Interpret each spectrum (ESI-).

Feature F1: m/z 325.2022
(59.014 5) = C2H3O2-
(83.050 9) = C5H7O-
(97.066 6) = C6H9O-
(127.077 5) = C7H11O2-
(163.113 5) = C11H15O-
(171.103 12) = C9H15O3-
(185.118 10) = C10H17O3-
(197.118 7) = C11H17O3-
(209.118 100) = C12H17O3-
(210.122 5)
(227.128 5) = C12H19O4-
(289.180 9) = C18H25O3-
(307.192 38) = C18H27O4-
(325.202 39) = precursor
Annotation: The ion is C18H29O5-. Energy setting: 27.5.

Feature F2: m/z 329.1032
(59.014 48) = C2H3O2-
(91.019 36)
(121.030 43) = C7H5O2-
(124.017 15) = C6H4O3-•
(132.022 20)
(135.009 34)
(152.011 8)
(164.012 8)
(165.019 8) = C8H5O4-
(177.020 36) = C9H5O4-
(239.035 19)
(269.082 100) = C16H13O4-
(270.087 10)
(329.103 62) = precursor
Annotation: The ion is C18H17O6-. Energy setting: 27.5.

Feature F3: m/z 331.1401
(59.014 10) = C2H3O2-
(97.030 13) = C5H5O2-
(115.040 26) = C5H7O3-
(127.077 17) = C7H11O2-
(139.004 28)
(139.077 21) = C8H11O2-
(149.061 12) = C9H9O2-
(152.072 13)
(154.027 20) = C7H6O4-•
(167.072 20) = C9H11O3-
(169.051 20) = C8H9O4-
(215.093 40) = C10H15O5-
(287.150 12) = C14H23O6-
(331.140 100) = precursor
Annotation: Ion C15H23O8-, likely [M-H]- of C15H24O8; structure open. Energy setting: 27.5.

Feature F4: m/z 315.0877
(63.024 9) = C5H3-
(65.003 5) = C4HO-
(83.014 7) = C4H3O2-
(107.014 16)
(151.004 38)
(152.012 6) = C7H4O4-•
(165.019 6) = C8H5O4-
(169.014 3) = C7H5O5-
(257.046 9) = C14H9O5-
(271.062 9) = C15H11O5-
(285.041 24) = C15H9O6-
(299.056 13) = C16H11O6-
(300.064 14) = C16H12O6-•
(315.088 100) = precursor
Annotation: The ion is C17H15O6-. Energy setting: 27.5.

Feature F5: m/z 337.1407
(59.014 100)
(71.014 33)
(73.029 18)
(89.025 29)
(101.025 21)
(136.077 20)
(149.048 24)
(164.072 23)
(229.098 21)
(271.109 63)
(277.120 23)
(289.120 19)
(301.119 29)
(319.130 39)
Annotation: Unknown. Energy setting: 27.5.

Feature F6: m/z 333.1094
(80.051 13) = C5H6N-
(92.051 3)
(94.066 5) = C6H8N-
(106.066 11) = C7H8N-
(120.046 6) = C7H6NO-
(122.061 19) = C7H8NO-
(124.041 4)
(132.046 7) = C8H6NO-
(138.056 20) = C7H8NO2-
(152.072 5) = C8H10NO2-
(241.099 3)
(289.120 100) = C15H17N2O4-
(290.123 9)
(333.109 12) = precursor
Annotation: Ion C16H17N2O6-, likely [M-H]- of C16H18N2O6; structure open. Energy setting: 27.5.

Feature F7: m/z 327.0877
(59.014 29) = C2H3O2-
(109.030 20) = C6H5O2-
(134.037 15) = C8H6O2-•
(149.061 14) = C9H9O2-
(163.004 20)
(171.103 21)
(209.119 18)
(225.056 16) = C14H9O3-
(241.051 17) = C14H9O4-
(253.051 24) = C15H9O4-
(269.046 33) = C15H9O5-
(297.041 100) = C16H9O6-
(312.064 47) = C17H12O6-•
(327.087 100) = precursor
Annotation: The ion is C18H15O6-. Energy setting: 27.5.

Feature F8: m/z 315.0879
(88.041 16)
(123.009 32)
(138.032 13) = C7H6O3-•
(214.027 21)
(240.043 14) = C14H8O4-•
(241.051 22) = C14H9O4-
(242.022 21)
(255.067 47) = C15H11O4-
(257.046 17) = C14H9O5-
(270.017 35)
(283.061 17) = C16H11O5-
(285.041 100) = C15H9O6-
(300.064 82) = C16H12O6-•
(315.088 24) = precursor
Annotation: The ion is C17H15O6-. Energy setting: 27.5.

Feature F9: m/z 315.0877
(88.040 20)
(123.009 35)
(214.027 22)
(226.027 12)
(240.042 14) = C14H8O4-•
(241.051 24) = C14H9O4-
(242.022 19)
(255.066 46) = C15H11O4-
(257.046 15) = C14H9O5-
(270.017 37)
(283.062 19) = C16H11O5-
(285.041 100) = C15H9O6-
(300.064 74) = C16H12O6-•
(315.087 19) = precursor
Annotation: The ion is C17H15O6-. Energy setting: 27.5.

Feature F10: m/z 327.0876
(59.014 34) = C2H3O2-
(93.035 32) = C6H5O-
(108.022 14) = C6H4O2-•
(151.040 10) = C8H7O3-
(211.077 31) = C14H11O2-
(212.084 83) = C14H12O2-•
(227.108 91) = C15H15O2-
(240.079 19) = C15H12O3-•
(255.103 72) = C16H15O3-
(283.098 26) = C17H15O4-
(297.004 12)
(299.092 13) = C17H15O5-
(312.028 28)
(327.087 100) = precursor
Annotation: Ion C18H15O6-, likely [M-H]- of C18H16O6; structure open. Energy setting: 27.5.

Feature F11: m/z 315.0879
(93.035 28) = C6H5O-
(108.022 13) = C6H4O2-•
(121.030 11) = C7H5O2-
(123.045 2)
(135.046 2)
(151.040 9) = C8H7O3-
(211.077 22) = C14H11O2-
(212.084 79) = C14H12O2-•
(213.088 5)
(227.108 100) = C15H15O2-
(228.111 8)
(271.098 51) = C16H15O4-
(272.101 5)
(315.088 64) = precursor
Annotation: The ion is C17H15O6-. Energy setting: 27.5.

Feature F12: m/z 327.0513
(171.103 9)
(211.040 4)
(211.134 5)
(227.035 6) = C13H7O4-
(239.035 4)
(240.044 4)
(255.030 9)
(268.038 5)
(283.025 10)
(284.033 4)
(311.020 6)
(312.028 100)
(313.031 9)
(327.051 72) = precursor
Annotation: The ion is C17H11O7-. Energy setting: 27.5.

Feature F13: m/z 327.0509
(109.030 4) = C6H5O2-
(121.030 4) = C7H5O2-
(125.025 3) = C6H5O3-
(133.030 26) = C8H5O2-
(135.045 3)
(163.040 6) = C9H7O3-
(165.019 3) = C8H5O4-
(175.040 4) = C10H7O3-
(191.035 3) = C10H7O4-
(193.014 3) = C9H5O5-
(284.033 13) = C15H8O6-•
(298.048 5) = C16H10O6-•
(299.056 23) = C16H11O6-
(327.051 100) = precursor
Annotation: The ion is C17H11O7-. Energy setting: 27.5.

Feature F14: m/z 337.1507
(59.014 100) = C2H3O2-
(71.014 50) = C3H3O2-
(85.030 10) = C4H5O2-
(85.066 5) = C5H9O-
(89.025 51) = C3H5O3-
(94.066 6)
(95.014 4)
(101.024 32) = C4H5O3-
(113.025 21) = C5H5O3-
(119.035 25) = C4H7O4-
(138.056 5)
(182.046 5)
(189.113 4) = C9H17O4-
(337.150 98) = precursor
Annotation: The ion is C14H25O9-. Energy setting: 27.5.

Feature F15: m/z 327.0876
(157.066 10) = C11H9O-
(173.061 14) = C11H9O2-
(185.061 8) = C12H9O2-
(198.032 12)
(203.072 12) = C12H11O3-
(213.056 9) = C13H9O3-
(226.027 17)
(241.051 74) = C14H9O4-
(242.054 8)
(297.041 48) = C16H9O6-
(298.044 5)
(312.064 100) = C17H12O6-•
(313.068 9)
(327.088 48) = precursor
Annotation: Ion C18H15O6-, likely [M-H]- of C18H16O6; structure open. Energy setting: 27.5.

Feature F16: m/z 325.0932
(57.035 6) = C3H5O-
(59.014 15) = C2H3O2-
(71.014 16) = C3H3O2-
(75.009 30) = C2H3O3-
(85.030 16) = C4H5O2-
(87.009 11) = C3H3O3-
(99.009 6) = C4H3O3-
(129.020 17) = C5H5O4-
(147.045 79) = C9H7O2-
(167.062 9)
(177.041 100) = C6H9O6-
(178.044 5)
(264.078 5)
(325.093 40) = precursor
Annotation: The ion is C15H17O8-. Energy setting: 27.5.

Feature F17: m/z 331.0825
(124.017 34) = C6H4O3-•
(125.025 33) = C6H5O3-
(140.012 100) = C6H4O4-•
(141.020 52) = C6H5O4-
(153.020 78) = C7H5O4-
(155.035 67) = C7H7O4-
(167.035 22) = C8H7O4-
(168.043 29) = C8H8O4-•
(271.061 19) = C15H11O5-
(272.069 19) = C15H12O5-•
(298.049 99) = C16H10O6-•
(299.056 73) = C16H11O6-
(313.072 23) = C17H13O6-
(331.083 36) = precursor
Annotation: The ion is C17H15O7-. Energy setting: 27.5.

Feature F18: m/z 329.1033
(65.003 25) = C4HO-
(123.009 7)
(149.061 4)
(149.996 88)
(163.004 5)
(199.134 4)
(241.051 13) = C14H9O4-
(242.058 5)
(270.054 8)
(285.077 5) = C16H13O5-
(299.057 6) = C16H11O6-
(314.080 99) = C17H14O6-•
(315.083 8)
(329.103 100) = precursor
Annotation: Ion C18H17O6-, likely [M-H]- of C18H18O6; structure open. Energy setting: 27.5.

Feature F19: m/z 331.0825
(93.035 14) = C6H5O-
(107.014 10)
(107.050 17) = C7H7O-
(125.025 12) = C6H5O3-
(135.045 52) = C8H7O2-
(151.004 21)
(165.019 100) = C8H5O4-
(212.084 30) = C14H12O2-•
(225.092 10) = C15H13O2-
(226.100 60) = C15H14O2-•
(227.108 55)
(241.123 39)
(301.036 31) = C15H9O7-
(331.082 78) = precursor
Annotation: The ion is C17H15O7-. Energy setting: 27.5.

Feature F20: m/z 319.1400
(57.035 2)
(97.066 8) = C6H9O-
(123.082 6) = C8H11O-
(125.097 69) = C8H13O-
(126.101 4)
(143.108 2)
(187.098 100) = C9H15O4-
(188.101 4)
(319.140 7) = precursor
Annotation: The ion is C14H23O8-. Energy setting: 27.5.

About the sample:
Organism listed for the study: Amorpha fruticosa
Acquired on: Q Exactive
Dataset: Reference metabolome of Amorpha fruticosa, several tissues, redundant spectra removed
